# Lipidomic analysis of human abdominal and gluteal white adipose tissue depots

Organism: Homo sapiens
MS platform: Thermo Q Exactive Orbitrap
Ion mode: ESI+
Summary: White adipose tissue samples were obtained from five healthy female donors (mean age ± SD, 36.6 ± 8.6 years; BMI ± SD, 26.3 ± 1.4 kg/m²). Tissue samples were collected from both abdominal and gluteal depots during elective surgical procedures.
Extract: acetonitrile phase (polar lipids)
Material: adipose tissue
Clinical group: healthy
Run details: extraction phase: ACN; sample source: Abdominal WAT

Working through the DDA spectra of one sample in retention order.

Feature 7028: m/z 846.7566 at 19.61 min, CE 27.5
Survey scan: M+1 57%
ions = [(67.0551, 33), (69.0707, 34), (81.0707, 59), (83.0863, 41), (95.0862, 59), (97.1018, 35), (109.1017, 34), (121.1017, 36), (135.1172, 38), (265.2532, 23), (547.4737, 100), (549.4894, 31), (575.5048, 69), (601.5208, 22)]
Level 3: TG 50:3 | C53H96O6 | [M+NH4]+.
Peak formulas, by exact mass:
  67.0551: C5H7+
  69.0707: C5H9+
  81.0707: C6H9+
  83.0863: C6H11+
  95.0862: C7H11+
  97.1018: C7H13+
  109.1017: C8H13+
  121.1017: C9H13+
  135.1172: C10H15+
  265.2532: C18H33O+
  547.4737: C35H63O4+
  549.4894: C35H65O4+
  575.5048: C37H67O4+
  601.5208: C39H69O4+

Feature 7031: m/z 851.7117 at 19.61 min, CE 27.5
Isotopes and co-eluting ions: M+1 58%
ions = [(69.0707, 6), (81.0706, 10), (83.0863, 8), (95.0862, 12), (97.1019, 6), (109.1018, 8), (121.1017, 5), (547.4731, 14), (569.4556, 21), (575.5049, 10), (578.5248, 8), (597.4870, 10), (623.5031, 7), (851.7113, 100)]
C53H96NaO6+; most likely C53H96O6 as [M+Na]+. No structure assigned.
Peak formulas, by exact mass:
  69.0707: C5H9+
  81.0706: C6H9+
  83.0863: C6H11+
  95.0862: C7H11+
  97.1019: C7H13+
  109.1018: C8H13+
  121.1017: C9H13+
  547.4731: C35H63O4+
  569.4556: C35H62NaO4+
  575.5049: C37H67O4+
  597.4870: C37H66NaO4+
  623.5031: C39H68NaO4+
  851.7113: C53H96NaO6+ (precursor)

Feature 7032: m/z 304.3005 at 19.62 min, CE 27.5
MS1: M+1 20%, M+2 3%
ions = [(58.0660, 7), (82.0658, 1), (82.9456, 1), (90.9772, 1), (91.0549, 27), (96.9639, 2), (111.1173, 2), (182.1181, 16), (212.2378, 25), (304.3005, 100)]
[M]+ of C21H38N: Benzododecinium, CCCCCCCCCCCC[N+](C)(C)Cc1ccccc1, or an isomer much like it.
Peak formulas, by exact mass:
  58.0660: C3H8N+
  91.0549: C7H7+
  111.1173: C8H15+
  212.2378: C14H30N+
  304.3005: C21H38N+ (precursor)
Structure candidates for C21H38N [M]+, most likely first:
  Benzododecinium, CCCCCCCCCCCC[N+](C)(C)Cc1ccccc1: 0.99
  none of these: 0.01

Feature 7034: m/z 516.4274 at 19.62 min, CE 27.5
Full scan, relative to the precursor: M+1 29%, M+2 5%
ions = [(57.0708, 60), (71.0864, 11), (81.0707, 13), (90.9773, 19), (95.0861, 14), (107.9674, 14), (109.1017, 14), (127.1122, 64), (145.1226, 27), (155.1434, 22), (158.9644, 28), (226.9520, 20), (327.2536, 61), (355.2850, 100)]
C29H58NO6+; most likely C29H54O6 as [M+NH4]+. No structure assigned.
Peak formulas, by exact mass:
  57.0708: C4H9+
  71.0864: C5H11+
  81.0707: C6H9+
  95.0861: C7H11+
  109.1017: C8H13+
  127.1122: C8H15O+
  145.1226: C8H17O2+
  155.1434: C10H19O+
  327.2536: C19H35O4+
  355.2850: C21H39O4+

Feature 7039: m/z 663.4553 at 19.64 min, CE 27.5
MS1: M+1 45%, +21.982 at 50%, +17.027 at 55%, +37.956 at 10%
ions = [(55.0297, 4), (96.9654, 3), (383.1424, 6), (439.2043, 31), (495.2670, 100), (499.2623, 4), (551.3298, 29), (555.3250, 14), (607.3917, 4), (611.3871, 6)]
Level 2: Tris(2,4-di-tert-butylphenyl)phosphate | C42H63O4P | [M+H]+ | CC(C)(C)c1ccc(OP(=O)(Oc2ccc(C(C)(C)C)cc2C(C)(C)C)Oc2ccc(C(C)(C)C)cc2C(C)(C)C)c(C(C)(C)C)c1.
Peak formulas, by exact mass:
  383.1424: C22H24O4P+
  439.2043: C26H32O4P+
  495.2670: C30H40O4P+
  551.3298: C34H48O4P+
  607.3917: C38H56O4P+

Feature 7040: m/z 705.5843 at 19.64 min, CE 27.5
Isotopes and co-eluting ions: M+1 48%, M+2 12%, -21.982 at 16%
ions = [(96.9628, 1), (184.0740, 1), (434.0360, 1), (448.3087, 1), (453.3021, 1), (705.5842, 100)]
Unassigned.

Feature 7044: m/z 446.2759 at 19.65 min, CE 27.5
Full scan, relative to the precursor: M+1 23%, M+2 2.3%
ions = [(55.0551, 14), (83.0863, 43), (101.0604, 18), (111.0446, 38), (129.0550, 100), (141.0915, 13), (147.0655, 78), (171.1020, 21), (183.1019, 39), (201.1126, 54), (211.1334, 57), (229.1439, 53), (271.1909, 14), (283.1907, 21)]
Ion formula C22H40NO8+; adduct and structure open.
Peak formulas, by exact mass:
  55.0551: C4H7+
  83.0863: C6H11+
  101.0604: C5H9O2+
  111.0446: C6H7O2+
  129.0550: C6H9O3+
  141.0915: C8H13O2+
  147.0655: C6H11O4+
  171.1020: C9H15O3+
  183.1019: C10H15O3+
  201.1126: C10H17O4+
  211.1334: C12H19O3+
  229.1439: C12H21O4+
  271.1909: C15H27O4+
  283.1907: C16H27O4+

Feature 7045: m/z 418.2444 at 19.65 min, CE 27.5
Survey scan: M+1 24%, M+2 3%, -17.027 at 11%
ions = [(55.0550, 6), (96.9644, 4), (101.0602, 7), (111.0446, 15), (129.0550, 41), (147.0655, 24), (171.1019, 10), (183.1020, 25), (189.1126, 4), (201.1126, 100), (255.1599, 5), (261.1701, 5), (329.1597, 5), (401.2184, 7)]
Ion formula C20H36NO8+; adduct and structure open.
Peak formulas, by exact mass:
  55.0550: C4H7+
  101.0602: C5H9O2+
  111.0446: C6H7O2+
  129.0550: C6H9O3+
  147.0655: C6H11O4+
  171.1019: C9H15O3+
  183.1020: C10H15O3+
  189.1126: C9H17O4+
  201.1126: C10H17O4+
  255.1599: C14H23O4+
  261.1701: C13H25O5+
  329.1597: C16H25O7+
  401.2184: C20H33O8+
